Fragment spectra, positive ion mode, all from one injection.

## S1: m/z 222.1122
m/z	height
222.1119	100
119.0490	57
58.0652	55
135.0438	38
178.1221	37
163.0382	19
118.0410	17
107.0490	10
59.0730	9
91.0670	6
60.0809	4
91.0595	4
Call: Composition C12H16NO3+; not identified further. (p = 1.00). RT = 5.0 min.
Peak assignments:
- 58.0652 C3H8N+
- 60.0809 C3H10N+
- 107.0490 C7H7O+
- 118.0410 C8H6O+•
- 119.0490 C8H7O+
- 135.0438 C8H7O2+ (loss of C4H9NO)
- 163.0382 C9H7O3+ (loss of C3H9N)
- 178.1221 C11H16NO+ (loss of CO2)
- 222.1119 precursor

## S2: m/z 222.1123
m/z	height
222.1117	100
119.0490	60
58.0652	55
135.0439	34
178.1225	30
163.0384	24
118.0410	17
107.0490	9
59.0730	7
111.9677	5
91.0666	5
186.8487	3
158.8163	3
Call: Composition C12H16NO3+; not identified further. (p = 1.00). RT = 4.9 min.
Peak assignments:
- 58.0652 C3H8N+
- 107.0490 C7H7O+
- 118.0410 C8H6O+•
- 119.0490 C8H7O+
- 135.0439 C8H7O2+ (loss of C4H9NO)
- 163.0384 C9H7O3+ (loss of C3H9N)
- 178.1225 C11H16NO+ (loss of CO2)
- 222.1117 precursor

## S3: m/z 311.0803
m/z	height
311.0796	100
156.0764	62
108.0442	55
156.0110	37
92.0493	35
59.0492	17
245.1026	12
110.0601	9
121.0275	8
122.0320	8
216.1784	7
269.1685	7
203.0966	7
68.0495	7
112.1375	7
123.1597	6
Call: C12H14N4O4S, [M+H]+: Sulfadimethoxine or an isomer (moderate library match). Nc1ccc(S(=O)(=O)Nc2cc(OC)nc(OC)n2)cc1 Alternative with the same formula: Sulfadoxine (COc1ncnc(NS(=O)(=O)c2ccc(N)cc2)c1OC). RT = 4.9 min.
Peak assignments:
- 68.0495 C4H6N+
- 92.0493 C6H6N+
- 108.0442 C6H6NO+
- 110.0601 C6H8NO+
- 156.0110 C6H6NO2S+
- 156.0764 C6H10N3O2+
- 245.1026 C12H13N4O2+ (loss of H2O2S)
- 311.0796 precursor

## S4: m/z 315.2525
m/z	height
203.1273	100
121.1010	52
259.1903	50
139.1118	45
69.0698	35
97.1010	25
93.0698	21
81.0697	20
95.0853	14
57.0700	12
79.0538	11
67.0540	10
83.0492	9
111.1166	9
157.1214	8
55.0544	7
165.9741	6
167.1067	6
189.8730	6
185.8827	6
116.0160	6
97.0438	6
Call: C18H34O4, seen as [M+H]+. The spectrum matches Dibutyl sebacate, CCCCOC(=O)CCCCCCCCC(=O)OCCCC (MSI level 2). RT = 5.1 min.
Peak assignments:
- 55.0544 C4H7+
- 57.0700 C4H9+ (piece *CCCC)
- 67.0540 C5H7+
- 69.0698 C5H9+
- 79.0538 C6H7+
- 81.0697 C6H9+
- 83.0492 C5H7O+
- 93.0698 C7H9+
- 95.0853 C7H11+
- 97.1010 C7H13+
- 111.1166 C8H15+
- 121.1010 C9H13+
- 139.1118 C9H15O+
- 157.1214 C9H17O2+ (piece *CCCCC(=O)OCCCC)
- 167.1067 C10H15O2+
- 203.1273 C10H19O4+
- 259.1903 C14H27O4+ (piece *OC(=O)CCCCCCCCC(=O)OCCCC)

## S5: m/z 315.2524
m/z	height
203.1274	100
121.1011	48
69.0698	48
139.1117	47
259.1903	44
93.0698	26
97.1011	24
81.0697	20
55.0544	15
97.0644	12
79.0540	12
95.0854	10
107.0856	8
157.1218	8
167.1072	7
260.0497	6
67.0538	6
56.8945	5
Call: Neutral formula C18H34O4 ([M+H]+); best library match Dibutyl sebacate, SMILES CCCCOC(=O)CCCCCCCCC(=O)OCCCC. RT = 4.7 min.
Peak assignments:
- 55.0544 C4H7+
- 67.0538 C5H7+
- 69.0698 C5H9+
- 79.0540 C6H7+
- 81.0697 C6H9+
- 93.0698 C7H9+
- 95.0854 C7H11+
- 97.0644 C6H9O+
- 97.1011 C7H13+
- 107.0856 C8H11+
- 121.1011 C9H13+
- 139.1117 C9H15O+
- 157.1218 C9H17O2+ (piece *CCCCC(=O)OCCCC)
- 167.1072 C10H15O2+
- 203.1274 C10H19O4+
- 259.1903 C14H27O4+ (piece *OC(=O)CCCCCCCCC(=O)OCCCC)

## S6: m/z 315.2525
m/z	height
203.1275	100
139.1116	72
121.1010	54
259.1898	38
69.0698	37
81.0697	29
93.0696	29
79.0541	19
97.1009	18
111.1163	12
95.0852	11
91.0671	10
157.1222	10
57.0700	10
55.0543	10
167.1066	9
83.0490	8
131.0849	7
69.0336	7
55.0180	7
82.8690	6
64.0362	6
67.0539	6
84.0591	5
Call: [M+H]+, C18H34O4, CCCCOC(=O)CCCCCCCCC(=O)OCCCC, Dibutyl sebacate [level 2]. RT = 4.9 min.
Peak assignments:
- 55.0180 C3H3O+
- 55.0543 C4H7+
- 57.0700 C4H9+ (piece *CCCC)
- 67.0539 C5H7+
- 69.0336 C4H5O+
- 69.0698 C5H9+
- 79.0541 C6H7+
- 81.0697 C6H9+
- 83.0490 C5H7O+
- 93.0696 C7H9+
- 95.0852 C7H11+
- 97.1009 C7H13+
- 111.1163 C8H15+
- 121.1010 C9H13+
- 131.0849 C10H11+
- 139.1116 C9H15O+
- 157.1222 C9H17O2+ (piece *CCCCC(=O)OCCCC)
- 167.1066 C10H15O2+
- 203.1275 C10H19O4+
- 259.1898 C14H27O4+ (piece *OC(=O)CCCCCCCCC(=O)OCCCC)

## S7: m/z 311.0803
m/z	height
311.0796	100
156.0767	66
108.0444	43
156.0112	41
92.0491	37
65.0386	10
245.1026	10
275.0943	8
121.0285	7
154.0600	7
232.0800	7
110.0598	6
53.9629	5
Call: Neutral formula C12H14N4O4S ([M+H]+); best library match Sulfadimethoxine, SMILES COc1cc(NS(=O)(=O)c2ccc(N)cc2)nc(OC)n1. Alternative with the same formula: Sulfadoxine (COc1ncnc(NS(=O)(=O)c2ccc(N)cc2)c1OC). RT = 4.8 min.
Peak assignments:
- 65.0386 C5H5+
- 92.0491 C6H6N+
- 108.0444 C6H6NO+
- 110.0598 C6H8NO+
- 154.0600 C6H8N3O2+
- 156.0112 C6H6NO2S+
- 156.0767 C6H10N3O2+
- 245.1026 C12H13N4O2+ (loss of H2O2S)
- 311.0796 precursor

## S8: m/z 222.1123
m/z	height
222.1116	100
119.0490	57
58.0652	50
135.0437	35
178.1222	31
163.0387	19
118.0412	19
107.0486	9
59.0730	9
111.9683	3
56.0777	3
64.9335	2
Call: Composition C12H16NO3+; not identified further. (p = 1.00). RT = 5.1 min.
Peak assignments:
- 58.0652 C3H8N+
- 107.0486 C7H7O+
- 118.0412 C8H6O+•
- 119.0490 C8H7O+
- 135.0437 C8H7O2+ (loss of C4H9NO)
- 163.0387 C9H7O3+ (loss of C3H9N)
- 178.1222 C11H16NO+ (loss of CO2)
- 222.1116 precursor

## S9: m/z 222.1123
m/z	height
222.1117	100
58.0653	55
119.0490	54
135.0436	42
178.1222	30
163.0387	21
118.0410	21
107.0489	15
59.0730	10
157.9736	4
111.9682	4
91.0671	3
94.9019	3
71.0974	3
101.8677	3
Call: Composition C12H16NO3+; not identified further. (p = 1.00). RT = 4.7 min.
Peak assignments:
- 58.0653 C3H8N+
- 107.0489 C7H7O+
- 118.0410 C8H6O+•
- 119.0490 C8H7O+
- 135.0436 C8H7O2+ (loss of C4H9NO)
- 163.0387 C9H7O3+ (loss of C3H9N)
- 178.1222 C11H16NO+ (loss of CO2)
- 222.1117 precursor

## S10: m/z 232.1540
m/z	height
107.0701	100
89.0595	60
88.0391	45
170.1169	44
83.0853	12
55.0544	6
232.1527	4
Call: Composition C11H22NO4+; not identified further. (p = 1.00). RT = 4.9 min.
Peak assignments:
- 55.0544 C4H7+
- 83.0853 C6H11+
- 88.0391 C3H6NO2+
- 89.0595 C4H9O2+
- 107.0701 C4H11O3+
- 170.1169 C9H16NO2+ (loss of C2H6O2)
- 232.1527 precursor

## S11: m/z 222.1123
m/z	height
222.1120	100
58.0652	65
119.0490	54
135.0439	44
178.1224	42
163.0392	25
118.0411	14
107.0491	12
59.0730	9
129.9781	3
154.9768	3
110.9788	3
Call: Composition C12H16NO3+; not identified further. (p = 1.00). RT = 4.7 min.
Peak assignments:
- 58.0652 C3H8N+
- 107.0491 C7H7O+
- 118.0411 C8H6O+•
- 119.0490 C8H7O+
- 135.0439 C8H7O2+ (loss of C4H9NO)
- 163.0392 C9H7O3+ (loss of C3H9N)
- 178.1224 C11H16NO+ (loss of CO2)
- 222.1120 precursor

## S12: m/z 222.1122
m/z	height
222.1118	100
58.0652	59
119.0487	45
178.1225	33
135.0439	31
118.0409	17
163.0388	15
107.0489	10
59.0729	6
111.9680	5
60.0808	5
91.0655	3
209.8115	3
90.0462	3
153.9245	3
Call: Composition C12H16NO3+; not identified further. (p = 1.00). RT = 4.9 min.
Peak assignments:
- 58.0652 C3H8N+
- 60.0808 C3H10N+
- 107.0489 C7H7O+
- 118.0409 C8H6O+•
- 119.0487 C8H7O+
- 135.0439 C8H7O2+ (loss of C4H9NO)
- 163.0388 C9H7O3+ (loss of C3H9N)
- 178.1225 C11H16NO+ (loss of CO2)
- 222.1118 precursor

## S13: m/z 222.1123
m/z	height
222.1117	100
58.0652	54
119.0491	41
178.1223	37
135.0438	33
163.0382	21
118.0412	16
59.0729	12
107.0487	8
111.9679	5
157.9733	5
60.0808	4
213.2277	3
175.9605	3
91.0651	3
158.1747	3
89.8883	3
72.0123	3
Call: Composition C12H16NO3+; not identified further. (p = 1.00). RT = 4.6 min.
Peak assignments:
- 58.0652 C3H8N+
- 60.0808 C3H10N+
- 107.0487 C7H7O+
- 118.0412 C8H6O+•
- 119.0491 C8H7O+
- 135.0438 C8H7O2+ (loss of C4H9NO)
- 163.0382 C9H7O3+ (loss of C3H9N)
- 178.1223 C11H16NO+ (loss of CO2)
- 222.1117 precursor

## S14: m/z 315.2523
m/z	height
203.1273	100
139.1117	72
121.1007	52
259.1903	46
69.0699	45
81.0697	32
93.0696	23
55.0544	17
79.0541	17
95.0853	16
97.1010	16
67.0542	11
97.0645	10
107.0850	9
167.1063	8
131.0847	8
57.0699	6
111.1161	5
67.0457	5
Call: Neutral formula C18H34O4 ([M+H]+); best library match Dibutyl sebacate, SMILES CCCCOC(=O)CCCCCCCCC(=O)OCCCC. RT = 4.8 min.
Peak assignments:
- 55.0544 C4H7+
- 57.0699 C4H9+ (piece *CCCC)
- 67.0542 C5H7+
- 69.0699 C5H9+
- 79.0541 C6H7+
- 81.0697 C6H9+
- 93.0696 C7H9+
- 95.0853 C7H11+
- 97.0645 C6H9O+
- 97.1010 C7H13+
- 107.0850 C8H11+
- 111.1161 C8H15+
- 121.1007 C9H13+
- 131.0847 C10H11+
- 139.1117 C9H15O+
- 167.1063 C10H15O2+
- 203.1273 C10H19O4+
- 259.1903 C14H27O4+ (piece *OC(=O)CCCCCCCCC(=O)OCCCC)

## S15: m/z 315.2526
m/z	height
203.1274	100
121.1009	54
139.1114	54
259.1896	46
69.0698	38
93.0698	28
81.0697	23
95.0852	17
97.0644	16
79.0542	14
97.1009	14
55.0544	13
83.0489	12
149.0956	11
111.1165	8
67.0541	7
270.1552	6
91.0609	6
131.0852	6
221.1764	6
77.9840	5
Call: Level 2: Dibutyl sebacate | C18H34O4 | [M+H]+ | C(CCCCCCC(=O)OCCCC)CC(=O)OCCCC. RT = 4.6 min.
Peak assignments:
- 55.0544 C4H7+
- 67.0541 C5H7+
- 69.0698 C5H9+
- 79.0542 C6H7+
- 81.0697 C6H9+
- 83.0489 C5H7O+
- 93.0698 C7H9+
- 95.0852 C7H11+
- 97.0644 C6H9O+
- 97.1009 C7H13+
- 111.1165 C8H15+
- 121.1009 C9H13+
- 131.0852 C10H11+
- 139.1114 C9H15O+
- 149.0956 C10H13O+
- 203.1274 C10H19O4+
- 259.1896 C14H27O4+ (piece *OC(=O)CCCCCCCCC(=O)OCCCC)

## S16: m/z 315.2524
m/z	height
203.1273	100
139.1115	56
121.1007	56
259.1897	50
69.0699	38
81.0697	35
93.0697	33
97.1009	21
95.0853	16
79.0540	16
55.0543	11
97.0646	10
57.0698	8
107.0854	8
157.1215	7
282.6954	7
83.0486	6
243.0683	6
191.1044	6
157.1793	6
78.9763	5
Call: Dibutyl sebacate, C18H34O4, [M+H]+, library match (level 2). SMILES CCCCOC(=O)CCCCCCCCC(=O)OCCCC. RT = 4.8 min.
Peak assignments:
- 55.0543 C4H7+
- 57.0698 C4H9+ (piece *CCCC)
- 69.0699 C5H9+
- 79.0540 C6H7+
- 81.0697 C6H9+
- 83.0486 C5H7O+
- 93.0697 C7H9+
- 95.0853 C7H11+
- 97.0646 C6H9O+
- 97.1009 C7H13+
- 107.0854 C8H11+
- 121.1007 C9H13+
- 139.1115 C9H15O+
- 157.1215 C9H17O2+ (piece *CCCCC(=O)OCCCC)
- 203.1273 C10H19O4+
- 259.1897 C14H27O4+ (piece *OC(=O)CCCCCCCCC(=O)OCCCC)

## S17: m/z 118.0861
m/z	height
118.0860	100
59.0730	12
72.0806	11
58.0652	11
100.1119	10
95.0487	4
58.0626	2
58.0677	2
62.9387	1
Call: Composition C5H12NO2+; not identified further. (p = 1.00). RT = 5.0 min.
Peak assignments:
- 58.0652 C3H8N+ (loss of C2H4O2)
- 72.0806 C4H10N+ (loss of CH2O2)
- 118.0860 precursor

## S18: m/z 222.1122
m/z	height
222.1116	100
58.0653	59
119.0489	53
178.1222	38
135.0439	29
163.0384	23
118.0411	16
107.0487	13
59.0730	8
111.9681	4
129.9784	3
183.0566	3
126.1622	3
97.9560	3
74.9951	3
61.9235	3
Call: Composition C12H16NO3+; not identified further. (p = 1.00). RT = 4.8 min.
Peak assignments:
- 58.0653 C3H8N+
- 107.0487 C7H7O+
- 118.0411 C8H6O+•
- 119.0489 C8H7O+
- 135.0439 C8H7O2+ (loss of C4H9NO)
- 163.0384 C9H7O3+ (loss of C3H9N)
- 178.1222 C11H16NO+ (loss of CO2)
- 222.1116 precursor

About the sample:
Mass spectrometer: Q Exactive
Run details: run type: blank
Project: BAAT knockout mouse metabolome
MassIVE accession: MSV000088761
